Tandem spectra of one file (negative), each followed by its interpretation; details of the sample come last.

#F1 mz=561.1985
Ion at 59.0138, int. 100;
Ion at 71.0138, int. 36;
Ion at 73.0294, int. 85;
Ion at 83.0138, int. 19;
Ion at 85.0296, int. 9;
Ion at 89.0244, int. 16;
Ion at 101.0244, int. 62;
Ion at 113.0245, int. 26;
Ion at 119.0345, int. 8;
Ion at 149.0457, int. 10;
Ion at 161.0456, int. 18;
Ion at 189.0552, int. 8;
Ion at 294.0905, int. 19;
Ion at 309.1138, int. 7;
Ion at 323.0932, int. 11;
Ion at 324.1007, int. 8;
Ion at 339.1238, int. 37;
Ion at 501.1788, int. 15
The ion is C28H33O12-. Collision energy 27.5.
Assigned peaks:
501.1788 C26H29O10- (loss of C2H4O2)
339.1238 C20H19O5-
323.0932 C19H15O5-
309.1138 C19H17O4-
294.0905 C18H14O4-•
189.0552 C11H9O3-
161.0456 C6H9O5-
149.0457 C5H9O5-
119.0345 C4H7O4-
113.0245 C5H5O3-
101.0244 C4H5O3-
89.0244 C3H5O3-
85.0296 C4H5O2-
83.0138 C4H3O2-
73.0294 C3H5O2-
71.0138 C3H3O2-
59.0138 C2H3O2-

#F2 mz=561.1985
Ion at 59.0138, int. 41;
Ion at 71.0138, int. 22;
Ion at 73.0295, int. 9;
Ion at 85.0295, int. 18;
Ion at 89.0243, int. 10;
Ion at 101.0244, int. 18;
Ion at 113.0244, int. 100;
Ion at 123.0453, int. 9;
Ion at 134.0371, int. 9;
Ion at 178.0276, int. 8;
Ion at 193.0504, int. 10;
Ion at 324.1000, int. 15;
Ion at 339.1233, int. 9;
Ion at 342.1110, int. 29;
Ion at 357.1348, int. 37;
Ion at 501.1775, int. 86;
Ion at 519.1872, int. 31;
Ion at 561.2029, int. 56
Not annotated. Collision energy 27.5.

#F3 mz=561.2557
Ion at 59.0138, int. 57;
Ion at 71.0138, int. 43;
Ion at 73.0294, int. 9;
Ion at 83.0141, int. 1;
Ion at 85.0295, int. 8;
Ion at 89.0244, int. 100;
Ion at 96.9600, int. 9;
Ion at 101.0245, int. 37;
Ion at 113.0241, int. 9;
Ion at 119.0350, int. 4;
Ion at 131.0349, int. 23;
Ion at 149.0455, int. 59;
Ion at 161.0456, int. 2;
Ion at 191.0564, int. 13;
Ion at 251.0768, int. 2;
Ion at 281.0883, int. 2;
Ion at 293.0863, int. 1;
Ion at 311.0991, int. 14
The ion is C26H41O13-. Collision energy 27.5.
Assigned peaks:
311.0991 C11H19O10-
191.0564 C7H11O6-
149.0455 C5H9O5-
131.0349 C5H7O4-
119.0350 C4H7O4-
113.0241 C5H5O3-
101.0245 C4H5O3-
89.0244 C3H5O3-
85.0295 C4H5O2-
73.0294 C3H5O2-
71.0138 C3H3O2-
59.0138 C2H3O2-

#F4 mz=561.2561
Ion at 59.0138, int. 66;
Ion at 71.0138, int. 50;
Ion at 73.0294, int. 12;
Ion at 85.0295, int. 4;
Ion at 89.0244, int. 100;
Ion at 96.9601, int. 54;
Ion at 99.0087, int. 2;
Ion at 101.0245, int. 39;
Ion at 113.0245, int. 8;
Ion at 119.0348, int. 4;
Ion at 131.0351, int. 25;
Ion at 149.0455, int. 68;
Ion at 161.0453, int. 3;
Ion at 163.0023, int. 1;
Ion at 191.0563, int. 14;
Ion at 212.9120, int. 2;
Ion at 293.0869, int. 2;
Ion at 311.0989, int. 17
The ion is C26H41O13-. Collision energy 27.5.
Assigned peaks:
311.0989 C11H19O10-
191.0563 C7H11O6-
149.0455 C5H9O5-
131.0351 C5H7O4-
113.0245 C5H5O3-
101.0245 C4H5O3-
89.0244 C3H5O3-
85.0295 C4H5O2-
73.0294 C3H5O2-
71.0138 C3H3O2-
59.0138 C2H3O2-

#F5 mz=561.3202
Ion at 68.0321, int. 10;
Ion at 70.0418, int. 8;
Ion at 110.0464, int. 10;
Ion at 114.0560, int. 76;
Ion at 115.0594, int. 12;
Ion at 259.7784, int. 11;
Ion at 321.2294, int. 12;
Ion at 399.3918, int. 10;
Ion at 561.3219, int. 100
Unknown. Collision energy 27.5.

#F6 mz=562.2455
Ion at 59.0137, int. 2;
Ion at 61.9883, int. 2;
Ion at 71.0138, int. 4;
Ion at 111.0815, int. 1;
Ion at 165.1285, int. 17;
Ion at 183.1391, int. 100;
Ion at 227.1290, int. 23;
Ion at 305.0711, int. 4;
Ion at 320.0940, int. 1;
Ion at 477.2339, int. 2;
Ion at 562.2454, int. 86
Unknown. Collision energy 27.5.

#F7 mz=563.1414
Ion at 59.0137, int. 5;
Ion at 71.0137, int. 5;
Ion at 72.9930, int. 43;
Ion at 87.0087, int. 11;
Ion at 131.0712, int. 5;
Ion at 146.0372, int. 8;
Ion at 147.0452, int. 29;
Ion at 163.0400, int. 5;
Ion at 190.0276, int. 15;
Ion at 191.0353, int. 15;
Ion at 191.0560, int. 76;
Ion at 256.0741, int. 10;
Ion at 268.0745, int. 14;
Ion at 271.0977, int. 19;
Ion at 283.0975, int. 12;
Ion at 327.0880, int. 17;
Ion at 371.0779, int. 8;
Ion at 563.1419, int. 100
Likely formula C26H28O14 ([M-H]-, ion C26H27O14-). Collision energy 27.5.
Assigned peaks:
563.1419 precursor
371.0779 C19H15O8- (loss of C7H12O6)
327.0880 C18H15O6-
283.0975 C17H15O4-
271.0977 C16H15O4-
268.0745 C16H12O4-•
256.0741 C15H12O4-•
191.0560 C7H11O6-
191.0353 C10H7O4-
190.0276 C10H6O4-•
163.0400 C9H7O3-
147.0452 C9H7O2-
146.0372 C9H6O2-•
131.0712 C6H11O3-
87.0087 C3H3O3-
72.9930 C2HO3-
71.0137 C3H3O2-
59.0137 C2H3O2-

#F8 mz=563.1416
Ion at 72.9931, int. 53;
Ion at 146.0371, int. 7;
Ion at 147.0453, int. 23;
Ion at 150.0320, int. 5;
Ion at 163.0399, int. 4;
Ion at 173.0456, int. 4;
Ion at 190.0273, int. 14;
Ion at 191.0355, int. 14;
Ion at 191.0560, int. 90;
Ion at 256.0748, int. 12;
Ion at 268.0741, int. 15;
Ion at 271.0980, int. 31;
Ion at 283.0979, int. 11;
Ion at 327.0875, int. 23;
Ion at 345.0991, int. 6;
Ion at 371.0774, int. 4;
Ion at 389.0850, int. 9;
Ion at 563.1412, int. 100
Likely formula C26H28O14 ([M-H]-, ion C26H27O14-). Collision energy 27.5.
Assigned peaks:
563.1412 precursor
371.0774 C19H15O8- (loss of C7H12O6)
345.0991 C18H17O7-
327.0875 C18H15O6-
283.0979 C17H15O4-
271.0980 C16H15O4-
268.0741 C16H12O4-•
256.0748 C15H12O4-•
191.0560 C7H11O6-
191.0355 C10H7O4-
190.0273 C10H6O4-•
173.0456 C7H9O5-
163.0399 C9H7O3-
147.0453 C9H7O2-
72.9931 C2HO3-

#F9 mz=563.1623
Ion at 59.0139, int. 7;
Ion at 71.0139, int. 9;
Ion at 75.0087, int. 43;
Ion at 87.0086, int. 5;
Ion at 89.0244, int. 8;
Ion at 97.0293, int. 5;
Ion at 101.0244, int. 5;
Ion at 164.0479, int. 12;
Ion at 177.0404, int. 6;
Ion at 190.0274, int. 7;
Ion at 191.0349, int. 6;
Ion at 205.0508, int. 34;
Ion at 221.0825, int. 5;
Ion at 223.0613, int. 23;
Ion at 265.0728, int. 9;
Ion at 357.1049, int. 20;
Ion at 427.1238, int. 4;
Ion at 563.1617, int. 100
The ion is C23H31O16-. Collision energy 27.5.
Assigned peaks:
563.1617 precursor
427.1238 C19H23O11- (loss of C4H8O5)
357.1049 C12H21O12-
265.0728 C13H13O6-
223.0613 C11H11O5-
221.0825 C12H13O4-
205.0508 C11H9O4-
191.0349 C10H7O4-
190.0274 C10H6O4-•
177.0404 C6H9O6-
164.0479 C9H8O3-•
101.0244 C4H5O3-
97.0293 C5H5O2-
89.0244 C3H5O3-
87.0086 C3H3O3-
75.0087 C2H3O3-
71.0139 C3H3O2-
59.0139 C2H3O2-

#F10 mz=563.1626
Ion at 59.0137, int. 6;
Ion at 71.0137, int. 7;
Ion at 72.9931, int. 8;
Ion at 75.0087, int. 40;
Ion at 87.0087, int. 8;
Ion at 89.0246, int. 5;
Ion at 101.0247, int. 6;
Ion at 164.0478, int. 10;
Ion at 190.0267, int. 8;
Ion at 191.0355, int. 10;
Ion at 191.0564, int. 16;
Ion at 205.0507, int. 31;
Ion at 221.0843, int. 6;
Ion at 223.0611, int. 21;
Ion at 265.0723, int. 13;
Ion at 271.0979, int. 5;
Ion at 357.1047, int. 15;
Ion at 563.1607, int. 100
The ion is C23H31O16-. Collision energy 27.5.
Assigned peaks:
563.1607 precursor
357.1047 C12H21O12-
271.0979 C16H15O4-
265.0723 C13H13O6-
223.0611 C11H11O5-
205.0507 C11H9O4-
191.0564 C7H11O6-
191.0355 C10H7O4-
190.0267 C10H6O4-•
164.0478 C9H8O3-•
101.0247 C4H5O3-
89.0246 C3H5O3-
87.0087 C3H3O3-
75.0087 C2H3O3-
72.9931 C2HO3-
71.0137 C3H3O2-
59.0137 C2H3O2-

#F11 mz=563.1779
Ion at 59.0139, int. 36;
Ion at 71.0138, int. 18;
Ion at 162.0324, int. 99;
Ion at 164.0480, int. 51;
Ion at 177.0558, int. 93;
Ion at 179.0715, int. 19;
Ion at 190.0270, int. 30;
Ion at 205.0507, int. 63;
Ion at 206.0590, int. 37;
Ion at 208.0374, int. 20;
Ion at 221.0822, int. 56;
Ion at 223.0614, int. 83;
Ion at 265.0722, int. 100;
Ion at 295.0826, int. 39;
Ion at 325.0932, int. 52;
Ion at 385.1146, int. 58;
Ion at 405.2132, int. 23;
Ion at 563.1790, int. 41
Likely formula C27H32O13 ([M-H]-, ion C27H31O13-). Collision energy 27.5.
Assigned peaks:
563.1790 precursor
385.1146 C17H21O10- (loss of C10H10O3)
325.0932 C15H17O8-
295.0826 C14H15O7-
265.0722 C13H13O6-
223.0614 C11H11O5-
221.0822 C12H13O4-
208.0374 C10H8O5-•
206.0590 C11H10O4-•
205.0507 C11H9O4-
190.0270 C10H6O4-•
179.0715 C10H11O3-
177.0558 C10H9O3-
164.0480 C9H8O3-•
162.0324 C9H6O3-•
71.0138 C3H3O2-
59.0139 C2H3O2-

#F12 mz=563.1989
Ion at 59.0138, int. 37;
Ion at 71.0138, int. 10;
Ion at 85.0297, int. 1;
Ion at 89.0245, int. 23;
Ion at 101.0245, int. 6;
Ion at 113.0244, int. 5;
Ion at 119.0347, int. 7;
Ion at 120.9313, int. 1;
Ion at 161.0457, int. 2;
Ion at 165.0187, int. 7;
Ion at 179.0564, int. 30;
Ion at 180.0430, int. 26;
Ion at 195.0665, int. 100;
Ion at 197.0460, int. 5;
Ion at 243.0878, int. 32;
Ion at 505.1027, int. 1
Best ion formula, uncertain: C24H35O15-. Collision energy 27.5.
Assigned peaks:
243.0878 C11H15O6-
197.0460 C9H9O5-
195.0665 C10H11O4-
180.0430 C9H8O4-•
179.0564 C6H11O6-
165.0187 C8H5O4-
119.0347 C4H7O4-
113.0244 C5H5O3-
101.0245 C4H5O3-
89.0245 C3H5O3-
71.0138 C3H3O2-
59.0138 C2H3O2-

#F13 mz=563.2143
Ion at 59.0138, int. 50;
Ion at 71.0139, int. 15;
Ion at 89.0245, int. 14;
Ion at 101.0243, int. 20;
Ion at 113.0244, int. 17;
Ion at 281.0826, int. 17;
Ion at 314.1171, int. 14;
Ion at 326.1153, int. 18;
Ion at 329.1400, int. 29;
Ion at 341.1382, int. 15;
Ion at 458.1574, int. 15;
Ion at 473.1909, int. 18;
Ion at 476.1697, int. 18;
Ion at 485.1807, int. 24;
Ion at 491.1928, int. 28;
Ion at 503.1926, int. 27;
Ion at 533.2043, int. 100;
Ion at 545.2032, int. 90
The ion is C28H35O12-. Collision energy 27.5.
Assigned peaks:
545.2032 C28H33O11- (loss of H2O)
533.2043 C27H33O11- (loss of CH2O)
503.1926 C26H31O10- (loss of C2H4O2)
491.1928 C25H31O10- (loss of C3H4O2)
485.1807 C26H29O9- (loss of C2H6O3)
476.1697 C24H28O10-•
458.1574 C24H26O9-•
329.1400 C19H21O5-
326.1153 C19H18O5-•
314.1171 C18H18O5-•
281.0826 C17H13O4-
113.0244 C5H5O3-
101.0243 C4H5O3-
89.0245 C3H5O3-
71.0139 C3H3O2-
59.0138 C2H3O2-

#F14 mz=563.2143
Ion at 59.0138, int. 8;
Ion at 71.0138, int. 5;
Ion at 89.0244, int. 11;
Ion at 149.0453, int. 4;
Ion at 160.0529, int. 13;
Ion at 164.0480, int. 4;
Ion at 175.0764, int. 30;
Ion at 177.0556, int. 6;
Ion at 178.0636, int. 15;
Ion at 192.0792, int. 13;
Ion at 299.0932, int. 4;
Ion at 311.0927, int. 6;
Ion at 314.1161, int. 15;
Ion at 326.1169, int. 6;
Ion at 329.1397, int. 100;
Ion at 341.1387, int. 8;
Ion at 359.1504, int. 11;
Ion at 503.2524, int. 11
Likely formula C28H36O12 ([M-H]-, ion C28H35O12-). Likely class: Lignan glycosides. Collision energy 27.5.
Assigned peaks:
359.1504 C20H23O6-
341.1387 C20H21O5-
329.1397 C19H21O5-
314.1161 C18H18O5-•
311.0927 C18H15O5-
299.0932 C17H15O5-
192.0792 C11H12O3-•
178.0636 C10H10O3-•
177.0556 C10H9O3-
175.0764 C11H11O2-
160.0529 C10H8O2-•
89.0244 C3H5O3-
71.0138 C3H3O2-
59.0138 C2H3O2-
Chance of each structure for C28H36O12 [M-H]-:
COc1cc(CC2COC(c3ccc(OC4OC(COC(C)=O)C(O)C(O)C4O)c(OC)c3)C2CO)ccc1O, p=19%
not listed, p=81%

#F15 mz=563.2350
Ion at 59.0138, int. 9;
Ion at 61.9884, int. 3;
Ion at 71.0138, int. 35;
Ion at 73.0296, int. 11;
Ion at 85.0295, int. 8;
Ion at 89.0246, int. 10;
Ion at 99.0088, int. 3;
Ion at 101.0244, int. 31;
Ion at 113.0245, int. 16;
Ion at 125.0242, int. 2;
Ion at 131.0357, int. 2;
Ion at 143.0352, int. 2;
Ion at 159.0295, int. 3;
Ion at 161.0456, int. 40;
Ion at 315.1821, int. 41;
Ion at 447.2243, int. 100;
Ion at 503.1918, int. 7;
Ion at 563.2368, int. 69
The ion is C25H39O14-. Collision energy 27.5.
Assigned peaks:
563.2368 precursor
447.2243 C21H35O10- (loss of C4H4O4)
315.1821 C16H27O6-
161.0456 C6H9O5-
113.0245 C5H5O3-
101.0244 C4H5O3-
89.0246 C3H5O3-
85.0295 C4H5O2-
73.0296 C3H5O2-
71.0138 C3H3O2-
59.0138 C2H3O2-

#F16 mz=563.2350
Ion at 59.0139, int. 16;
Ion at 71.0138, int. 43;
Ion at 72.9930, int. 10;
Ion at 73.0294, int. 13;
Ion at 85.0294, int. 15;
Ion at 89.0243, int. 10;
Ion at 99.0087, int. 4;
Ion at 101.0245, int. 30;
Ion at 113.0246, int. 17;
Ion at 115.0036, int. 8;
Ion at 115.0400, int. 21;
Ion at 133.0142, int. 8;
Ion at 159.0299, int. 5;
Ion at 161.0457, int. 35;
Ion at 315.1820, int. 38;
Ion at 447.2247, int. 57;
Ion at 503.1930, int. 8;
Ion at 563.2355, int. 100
The ion is C25H39O14-. Collision energy 27.5.
Assigned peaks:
563.2355 precursor
447.2247 C21H35O10- (loss of C4H4O4)
315.1820 C16H27O6-
161.0457 C6H9O5-
159.0299 C6H7O5-
133.0142 C4H5O5-
115.0400 C5H7O3-
115.0036 C4H3O4-
113.0246 C5H5O3-
101.0245 C4H5O3-
99.0087 C4H3O3-
89.0243 C3H5O3-
85.0294 C4H5O2-
73.0294 C3H5O2-
72.9930 C2HO3-
71.0138 C3H3O2-
59.0139 C2H3O2-

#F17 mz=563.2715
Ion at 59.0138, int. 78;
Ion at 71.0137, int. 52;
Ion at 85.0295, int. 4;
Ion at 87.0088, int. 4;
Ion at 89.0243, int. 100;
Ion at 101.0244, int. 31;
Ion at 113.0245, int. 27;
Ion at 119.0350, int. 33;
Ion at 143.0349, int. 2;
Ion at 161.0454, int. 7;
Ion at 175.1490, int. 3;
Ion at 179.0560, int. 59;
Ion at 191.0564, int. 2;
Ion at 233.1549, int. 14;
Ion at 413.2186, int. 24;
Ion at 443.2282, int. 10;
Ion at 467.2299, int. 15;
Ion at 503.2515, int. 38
Best ion formula, uncertain: C26H43O13-. Collision energy 27.5.
Assigned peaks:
503.2515 C24H39O11- (loss of C2H4O2)
467.2299 C24H35O9- (loss of C2H8O4)
443.2282 C22H35O9- (loss of C4H8O4)
413.2186 C21H33O8- (loss of C5H10O5)
233.1549 C15H21O2-
179.0560 C6H11O6-
161.0454 C6H9O5-
119.0350 C4H7O4-
113.0245 C5H5O3-
101.0244 C4H5O3-
89.0243 C3H5O3-
85.0295 C4H5O2-
71.0137 C3H3O2-
59.0138 C2H3O2-

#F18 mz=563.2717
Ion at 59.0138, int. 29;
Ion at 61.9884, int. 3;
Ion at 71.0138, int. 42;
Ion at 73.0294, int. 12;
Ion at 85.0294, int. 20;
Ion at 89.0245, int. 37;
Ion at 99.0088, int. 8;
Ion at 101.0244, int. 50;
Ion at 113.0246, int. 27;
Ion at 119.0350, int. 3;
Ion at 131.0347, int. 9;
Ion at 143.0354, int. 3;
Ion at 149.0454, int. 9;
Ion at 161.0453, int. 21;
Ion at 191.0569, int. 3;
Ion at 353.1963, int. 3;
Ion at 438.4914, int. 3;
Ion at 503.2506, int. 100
The ion is C26H43O13-. Collision energy 27.5.
Assigned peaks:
503.2506 C24H39O11- (loss of C2H4O2)
161.0453 C6H9O5-
149.0454 C5H9O5-
131.0347 C5H7O4-
113.0246 C5H5O3-
101.0244 C4H5O3-
99.0088 C4H3O3-
89.0245 C3H5O3-
85.0294 C4H5O2-
73.0294 C3H5O2-
71.0138 C3H3O2-
59.0138 C2H3O2-

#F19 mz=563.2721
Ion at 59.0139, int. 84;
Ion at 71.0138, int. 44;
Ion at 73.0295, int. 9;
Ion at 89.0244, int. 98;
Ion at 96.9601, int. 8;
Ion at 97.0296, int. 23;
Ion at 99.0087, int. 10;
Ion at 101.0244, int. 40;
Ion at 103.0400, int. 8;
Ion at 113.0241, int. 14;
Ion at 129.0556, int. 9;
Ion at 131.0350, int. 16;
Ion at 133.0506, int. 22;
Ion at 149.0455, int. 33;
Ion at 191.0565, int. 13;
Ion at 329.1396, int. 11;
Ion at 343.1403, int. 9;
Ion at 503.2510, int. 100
Level 3: related to the [M+CH3COO]- ion of a known compound, CC(C)=CCCC(C)=CCOC1OC(COC2OCC(O)(CO)C2O)C(O)C(O)C1O, with +C3H4O (+56.0262 Da). Formula C24H40O11, [M+CH3COO]-. The link is tentative. Collision energy 27.5.
Assigned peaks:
503.2510 C24H39O11- (loss of C2H4O2)
191.0565 C7H11O6-
149.0455 C5H9O5-
131.0350 C5H7O4-
129.0556 C6H9O3-
113.0241 C5H5O3-
101.0244 C4H5O3-
99.0087 C4H3O3-
89.0244 C3H5O3-
73.0295 C3H5O2-
71.0138 C3H3O2-
59.0139 C2H3O2-

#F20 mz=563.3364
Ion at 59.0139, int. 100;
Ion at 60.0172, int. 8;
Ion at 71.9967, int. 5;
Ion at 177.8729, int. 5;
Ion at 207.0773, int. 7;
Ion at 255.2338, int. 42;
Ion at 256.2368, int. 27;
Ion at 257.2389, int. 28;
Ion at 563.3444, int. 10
Unknown. Collision energy 27.5.

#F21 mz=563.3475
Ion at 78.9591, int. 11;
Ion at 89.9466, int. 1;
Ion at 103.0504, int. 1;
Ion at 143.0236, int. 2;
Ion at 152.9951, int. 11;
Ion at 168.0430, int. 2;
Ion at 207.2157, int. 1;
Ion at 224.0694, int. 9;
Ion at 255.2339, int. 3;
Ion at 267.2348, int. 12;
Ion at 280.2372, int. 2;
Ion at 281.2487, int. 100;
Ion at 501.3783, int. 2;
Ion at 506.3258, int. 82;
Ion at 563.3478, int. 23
Likely formula C27H53N2O8P ([M-H]-, ion C27H52N2O8P-). Likely class: Glycerophospholipids. Collision energy 27.5.
Assigned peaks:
563.3478 precursor
506.3258 C25H49NO7P- (loss of C2H3NO)
281.2487 C18H33O2-
224.0694 C7H15NO5P-
78.9591 O3P-
Chance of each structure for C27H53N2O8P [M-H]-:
CCCCCCCCC=CCCCCCCCC(=O)OCC(COP(=O)(O)OCCN(C)C)OC(=O)NC (in silico), p=13%
not listed, p=87%

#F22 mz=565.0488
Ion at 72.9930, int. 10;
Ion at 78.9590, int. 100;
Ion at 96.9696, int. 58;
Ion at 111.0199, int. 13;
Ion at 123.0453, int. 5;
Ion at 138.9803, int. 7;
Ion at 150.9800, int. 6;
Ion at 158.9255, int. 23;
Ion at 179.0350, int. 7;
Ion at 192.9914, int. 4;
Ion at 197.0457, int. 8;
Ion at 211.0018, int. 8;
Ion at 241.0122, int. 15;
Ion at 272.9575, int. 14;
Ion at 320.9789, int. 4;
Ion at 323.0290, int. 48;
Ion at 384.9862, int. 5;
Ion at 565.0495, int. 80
Putatively Uridine diphosphate glucose (C15H24N2O17P2, [M-H]-): P(=O)(O)(OCC1OC(n2ccc(=O)[nH]c2=O)C(O)C1O)OP(=O)(O)OC1OC(CO)C(O)C(O)C1O Regioisomers cannot be ruled out by MS2. Collision energy 27.5.
Assigned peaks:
565.0495 precursor
384.9862 C9H11N2O11P2- (loss of C6H12O6)
323.0290 C9H12N2O9P-
320.9789 C6H11O11P2-
241.0122 C6H10O8P-
211.0018 C5H8O7P-
192.9914 C5H6O6P-
150.9800 C3H4O5P-
138.9803 C2H4O5P-
111.0199 C4H3N2O2-
96.9696 H2O4P-
78.9590 O3P-

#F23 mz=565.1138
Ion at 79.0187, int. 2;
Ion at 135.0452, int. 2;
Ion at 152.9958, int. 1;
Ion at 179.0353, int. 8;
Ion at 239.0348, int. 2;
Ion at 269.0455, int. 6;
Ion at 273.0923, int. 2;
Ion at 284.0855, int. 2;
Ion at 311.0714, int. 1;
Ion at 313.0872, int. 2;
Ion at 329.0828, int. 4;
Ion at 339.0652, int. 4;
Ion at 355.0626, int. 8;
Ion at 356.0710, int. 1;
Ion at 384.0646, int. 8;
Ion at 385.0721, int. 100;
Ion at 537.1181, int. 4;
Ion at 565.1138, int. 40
Likely formula C32H22O10 ([M-H]-, ion C32H21O10-). Collision energy 27.5.
Assigned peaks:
565.1138 precursor
385.0721 C23H13O6- (loss of C9H8O4)
329.0828 C21H13O4-
269.0455 C15H9O5-
179.0353 C9H7O4-

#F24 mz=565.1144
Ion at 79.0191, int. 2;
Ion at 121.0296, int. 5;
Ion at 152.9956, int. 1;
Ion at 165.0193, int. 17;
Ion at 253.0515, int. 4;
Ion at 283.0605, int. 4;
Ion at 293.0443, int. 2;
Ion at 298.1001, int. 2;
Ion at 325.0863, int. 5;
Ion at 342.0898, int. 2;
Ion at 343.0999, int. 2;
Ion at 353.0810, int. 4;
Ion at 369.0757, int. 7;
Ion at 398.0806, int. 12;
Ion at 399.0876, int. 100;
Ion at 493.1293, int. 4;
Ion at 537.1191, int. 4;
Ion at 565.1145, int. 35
Likely formula C32H22O10 ([M-H]-, ion C32H21O10-). Collision energy 27.5.
Assigned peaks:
565.1145 precursor
493.1293 C30H21O7- (loss of C2O3)
399.0876 C24H15O6- (loss of C8H6O4)
398.0806 C24H14O6-•
369.0757 C23H13O5- (loss of C9H8O5)
353.0810 C23H13O4-
325.0863 C22H13O3-
283.0605 C16H11O5-
253.0515 C15H9O4-
165.0193 C8H5O4-
121.0296 C7H5O2-

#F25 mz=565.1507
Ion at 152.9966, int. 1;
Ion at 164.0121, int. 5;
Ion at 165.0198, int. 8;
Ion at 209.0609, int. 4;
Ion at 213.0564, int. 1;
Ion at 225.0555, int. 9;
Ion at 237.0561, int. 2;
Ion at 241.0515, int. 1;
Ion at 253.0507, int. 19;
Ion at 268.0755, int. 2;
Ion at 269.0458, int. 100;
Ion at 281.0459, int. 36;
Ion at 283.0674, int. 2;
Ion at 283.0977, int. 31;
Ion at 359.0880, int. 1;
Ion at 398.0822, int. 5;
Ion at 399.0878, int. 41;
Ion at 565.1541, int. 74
The ion is C33H25O9-. Collision energy 27.5.
Assigned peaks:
565.1541 precursor
399.0878 C24H15O6- (loss of C9H10O3)
283.0977 C17H15O4-
281.0459 C16H9O5-
269.0458 C15H9O5-
253.0507 C15H9O4-
225.0555 C14H9O3-
165.0198 C8H5O4-

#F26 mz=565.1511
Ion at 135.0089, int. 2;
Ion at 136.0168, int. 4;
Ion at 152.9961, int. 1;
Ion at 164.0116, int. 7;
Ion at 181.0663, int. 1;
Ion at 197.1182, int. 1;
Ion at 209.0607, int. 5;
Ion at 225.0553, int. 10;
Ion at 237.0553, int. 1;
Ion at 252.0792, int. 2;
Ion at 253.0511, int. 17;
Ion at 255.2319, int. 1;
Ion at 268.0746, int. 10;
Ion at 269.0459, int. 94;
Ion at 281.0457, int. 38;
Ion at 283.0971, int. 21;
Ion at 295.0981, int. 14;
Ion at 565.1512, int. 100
The ion is C33H25O9-. Collision energy 27.5.
Assigned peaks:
565.1512 precursor
295.0981 C18H15O4-
283.0971 C17H15O4-
281.0457 C16H9O5-
269.0459 C15H9O5-
268.0746 C16H12O4-•
253.0511 C15H9O4-
225.0553 C14H9O3-
209.0607 C14H9O2-

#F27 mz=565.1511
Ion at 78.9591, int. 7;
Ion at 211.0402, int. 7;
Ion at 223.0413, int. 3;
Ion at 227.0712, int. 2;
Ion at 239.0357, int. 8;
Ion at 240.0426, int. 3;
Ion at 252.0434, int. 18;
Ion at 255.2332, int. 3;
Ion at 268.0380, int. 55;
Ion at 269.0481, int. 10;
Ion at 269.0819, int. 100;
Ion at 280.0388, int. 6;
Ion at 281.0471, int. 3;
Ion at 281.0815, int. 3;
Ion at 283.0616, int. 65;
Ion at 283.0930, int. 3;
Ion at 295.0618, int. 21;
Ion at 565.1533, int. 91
Unknown. Collision energy 27.5.

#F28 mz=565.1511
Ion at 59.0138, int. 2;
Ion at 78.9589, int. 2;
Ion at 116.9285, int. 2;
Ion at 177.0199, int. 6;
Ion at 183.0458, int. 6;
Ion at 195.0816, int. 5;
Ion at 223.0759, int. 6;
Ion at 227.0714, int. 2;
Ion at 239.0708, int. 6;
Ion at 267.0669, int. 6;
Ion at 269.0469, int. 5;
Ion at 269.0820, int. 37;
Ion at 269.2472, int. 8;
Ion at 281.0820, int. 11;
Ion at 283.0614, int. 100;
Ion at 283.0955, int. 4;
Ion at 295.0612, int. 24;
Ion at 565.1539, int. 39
Unassigned. Collision energy 27.5.

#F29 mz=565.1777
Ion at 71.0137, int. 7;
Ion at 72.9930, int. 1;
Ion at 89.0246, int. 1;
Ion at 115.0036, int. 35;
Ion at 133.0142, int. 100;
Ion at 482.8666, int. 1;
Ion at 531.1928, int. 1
Level 4: C23H33O16-. Collision energy 27.5.
Assigned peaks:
133.0142 C4H5O5-
115.0036 C4H3O4-
71.0137 C3H3O2-

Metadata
Organism listed for the study: Coptis chinensis
Mass spectrometer: Q Exactive
Study: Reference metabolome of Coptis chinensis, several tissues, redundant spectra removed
